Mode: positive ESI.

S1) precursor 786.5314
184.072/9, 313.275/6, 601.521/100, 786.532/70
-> Fragments are those of a phosphatidylserine. Mass fits PS 36:3, C42H76NO10P, as [M+H]+. Eluted at 5.8 min.
Annotated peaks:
- 313.275 C19H37O3+
- 601.521 C39H69O4+
- 786.532 C42H77NO10P+ precursor

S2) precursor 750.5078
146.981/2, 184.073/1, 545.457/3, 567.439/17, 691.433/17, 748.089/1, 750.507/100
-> Likely formula C40H74NO8P ([M+Na]+, ion C40H74NNaO8P+). Eluted at 5.3 min.
Annotated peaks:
- 146.981 C2H5NaO4P+
- 691.433 C37H65NaO8P+ loss of C3H9N
- 750.507 C40H74NNaO8P+ precursor

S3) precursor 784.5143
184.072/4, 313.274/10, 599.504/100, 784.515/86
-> PS 36:4, C42H74NO10P, [M+H]+; phosphatidylserine by its class-specific fragments. Eluted at 5.3 min.
Annotated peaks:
- 313.274 C19H37O3+
- 599.504 C39H67O4+
- 784.515 C42H75NO10P+ precursor

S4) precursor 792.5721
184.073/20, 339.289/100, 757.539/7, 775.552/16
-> Ion formula C42H83NO10P+; adduct and structure open. Likely class: Glycerophospholipids. Eluted at 5.7 min.
Annotated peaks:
- 184.073 C5H15NO4P+
- 339.289 C21H39O3+
- 757.539 C42H78O9P+ loss of H2O + NH3
- 775.552 C42H80O10P+ loss of NH3

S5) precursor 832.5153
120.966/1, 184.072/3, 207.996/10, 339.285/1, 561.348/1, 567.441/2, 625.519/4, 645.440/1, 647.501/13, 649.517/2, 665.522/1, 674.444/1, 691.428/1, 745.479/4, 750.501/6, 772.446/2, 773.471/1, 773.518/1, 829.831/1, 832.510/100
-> Likely formula C44H76NO10P ([M+Na]+, ion C44H76NNaO10P+). Eluted at 5.5 min.
Annotated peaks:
- 207.996 C3H8NNaO6P+
- 339.285 C19H40NaO3+
- 772.446 C41H68NNaO9P+ loss of C3H8O
- 832.510 C44H76NNaO10P+ precursor

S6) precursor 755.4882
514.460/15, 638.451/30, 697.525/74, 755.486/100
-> No confident match or formula. Eluted at 5.2 min.

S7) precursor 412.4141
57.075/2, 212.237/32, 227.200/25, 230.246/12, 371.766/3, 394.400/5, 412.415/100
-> Likely formula C26H53NO2 ([M+H]+, ion C26H54NO2+). Eluted at 5.8 min.
Ranked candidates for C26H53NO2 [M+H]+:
- CCCCCCCCCCCCNCCOC(=O)CCCCCCCCCCC (in silico) (0.14)
- none of these (0.86)
Annotated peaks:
- 212.237 C14H30N+
- 227.200 C14H27O2+
- 230.246 C14H32NO+
- 394.400 C26H52NO+ loss of H2O
- 412.415 C26H54NO2+ precursor

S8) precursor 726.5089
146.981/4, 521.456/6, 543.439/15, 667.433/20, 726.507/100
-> [M+Na]+ of PC 30:1, C38H74NO8P. Eluted at 5.5 min.
Annotated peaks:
- 146.981 C2H5NaO4P+
- 667.433 C35H65NaO8P+ loss of C3H9N
- 726.507 C38H74NNaO8P+ precursor

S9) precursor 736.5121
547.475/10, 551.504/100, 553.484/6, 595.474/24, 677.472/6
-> phosphatidylserine; PS 32:0; C38H74NO10P; [M+H]+. Eluted at 5.7 min.
Annotated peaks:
- 547.475 C35H63O4+
- 551.504 C35H67O4+
- 553.484 C34H65O5+
- 677.472 C36H70O9P+ loss of C2H5NO

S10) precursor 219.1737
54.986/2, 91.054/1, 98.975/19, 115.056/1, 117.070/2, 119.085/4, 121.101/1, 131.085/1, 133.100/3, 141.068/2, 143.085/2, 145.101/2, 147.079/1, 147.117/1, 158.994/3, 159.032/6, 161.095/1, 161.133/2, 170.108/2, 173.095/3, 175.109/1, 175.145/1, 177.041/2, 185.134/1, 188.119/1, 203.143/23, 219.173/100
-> Ion formula C15H23O+; adduct and structure open. May be an in-source fragment. Eluted at 5.3 min.
Annotated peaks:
- 91.054 C7H7+
- 117.070 C9H9+
- 119.085 C9H11+
- 121.101 C9H13+ loss of C6H10O
- 131.085 C10H11+ loss of C5H12O
- 133.100 C10H13+ loss of C5H10O
- 145.101 C11H13+ loss of C4H10O
- 147.079 C10H11O+ loss of C5H12
- 147.117 C11H15+ loss of C4H8O
- 161.095 C11H13O+ loss of C4H10
- 161.133 C12H17+ loss of C3H6O
- 203.143 C14H19O+ loss of CH4
- 219.173 C15H23O+ precursor

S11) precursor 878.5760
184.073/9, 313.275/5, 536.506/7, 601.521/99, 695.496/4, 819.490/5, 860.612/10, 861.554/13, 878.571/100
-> Lipid: PI 36:3 (C45H81O13P, [M+NH4]+). Eluted at 5.7 min.
Annotated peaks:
- 313.275 C19H37O3+
- 601.521 C39H69O4+
- 861.554 C45H82O13P+ loss of NH3
- 878.571 C45H85NO13P+ precursor

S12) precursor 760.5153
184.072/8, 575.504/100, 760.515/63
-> Level 3: PS 34:2 | C40H74NO10P | [M+H]+. Eluted at 5.3 min.
Annotated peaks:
- 575.504 C37H67O4+
- 760.515 C40H75NO10P+ precursor

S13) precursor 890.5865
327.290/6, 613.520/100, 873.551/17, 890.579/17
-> Likely formula C46H81O13P ([M+NH4]+, ion C46H85NO13P+). Eluted at 5.6 min.
Annotated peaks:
- 327.290 C20H39O3+
- 613.520 C40H69O4+
- 873.551 C46H82O13P+ loss of NH3
- 890.579 C46H85NO13P+ precursor

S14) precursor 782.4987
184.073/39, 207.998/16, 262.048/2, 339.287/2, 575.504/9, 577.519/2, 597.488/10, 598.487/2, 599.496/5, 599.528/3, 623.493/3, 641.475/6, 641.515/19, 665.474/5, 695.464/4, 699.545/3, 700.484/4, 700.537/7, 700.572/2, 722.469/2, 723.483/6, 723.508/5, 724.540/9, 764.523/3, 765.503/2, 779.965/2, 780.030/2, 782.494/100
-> Ion formula C40H74NNaO10P+; adduct and structure open. This ion alone may not settle the call. Eluted at 5.4 min.
Annotated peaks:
- 598.487 C33H70NNaO4P+
- 722.469 C38H70NNaO8P+ loss of C2H4O2
- 782.494 C40H74NNaO10P+ precursor

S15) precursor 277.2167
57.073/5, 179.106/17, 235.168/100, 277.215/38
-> Likely formula C18H28O2 ([M+H]+, ion C18H29O2+). Eluted at 5.3 min.
Annotated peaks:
- 179.106 C11H15O2+ loss of C7H14
- 235.168 C15H23O2+ loss of C3H6
- 277.215 C18H29O2+ precursor

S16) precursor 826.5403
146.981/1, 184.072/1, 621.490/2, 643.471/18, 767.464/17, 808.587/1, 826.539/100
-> Likely formula C46H78NO8P ([M+Na]+, ion C46H78NNaO8P+). Eluted at 5.6 min.
Annotated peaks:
- 146.981 C2H5NaO4P+
- 767.464 C43H69NaO8P+ loss of C3H9N
- 826.539 C46H78NNaO8P+ precursor

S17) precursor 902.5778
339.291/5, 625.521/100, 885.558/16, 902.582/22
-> Likely formula C47H81O13P ([M+NH4]+, ion C47H85NO13P+). Eluted at 5.4 min.
Annotated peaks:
- 625.521 C41H69O4+
- 902.582 C47H85NO13P+ precursor

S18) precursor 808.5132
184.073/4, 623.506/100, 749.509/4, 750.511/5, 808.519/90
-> Fragments are those of a phosphatidylserine. Mass fits PS 38:6, C44H74NO10P, as [M+H]+. Only the total of carbons and double bonds is known. Eluted at 5.2 min.
Annotated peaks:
- 749.509 C43H74O8P+ loss of CHNO2
- 808.519 C44H75NO10P+ precursor

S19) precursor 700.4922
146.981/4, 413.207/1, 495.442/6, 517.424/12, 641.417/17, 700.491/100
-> [M+Na]+ of PC 28:0, C36H72NO8P; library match, given at the level the spectrum supports. Eluted at 5.3 min.
Annotated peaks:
- 146.981 C2H5NaO4P+
- 413.207 C19H35NaO6P+
- 641.417 C33H63NaO8P+ loss of C3H9N
- 700.491 C36H72NNaO8P+ precursor

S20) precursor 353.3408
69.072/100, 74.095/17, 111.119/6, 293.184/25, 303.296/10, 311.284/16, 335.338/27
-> No confident match or formula. Eluted at 5.2 min.

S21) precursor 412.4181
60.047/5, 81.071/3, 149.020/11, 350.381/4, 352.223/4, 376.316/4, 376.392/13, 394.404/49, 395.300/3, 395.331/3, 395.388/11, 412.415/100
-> Likely formula C26H53NO2 ([M+H]+, ion C26H54NO2+). Eluted at 5.1 min.
Ranked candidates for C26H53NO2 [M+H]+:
- C8 Ceramine (d18:1/8:0), CCCCCCCCCCCCCC=CC(O)C(CO)NCCCCCCCC (0.08)
- 2-(2-hydroxyethylamino)tetracos-3-en-1-ol, CCCCCCCCCCCCCCCCCCCCC=CC(CO)NCCO (0.03)
- none of these (0.89)
Annotated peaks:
- 376.392 C26H50N+ loss of 2 H2O
- 394.404 C26H52NO+ loss of H2O
- 395.388 C26H51O2+ loss of NH3
- 412.415 C26H54NO2+ precursor

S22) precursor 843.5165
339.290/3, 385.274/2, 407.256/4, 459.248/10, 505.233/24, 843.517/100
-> Likely formula C46H77O10P ([M+Na]+, ion C46H77NaO10P+). Eluted at 5.1 min.
Annotated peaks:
- 339.290 C21H39O3+
- 385.274 C25H37O3+
- 843.517 C46H77NaO10P+ precursor

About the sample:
Sample: run type: pooled QC; method: QTOF positive mode
Study: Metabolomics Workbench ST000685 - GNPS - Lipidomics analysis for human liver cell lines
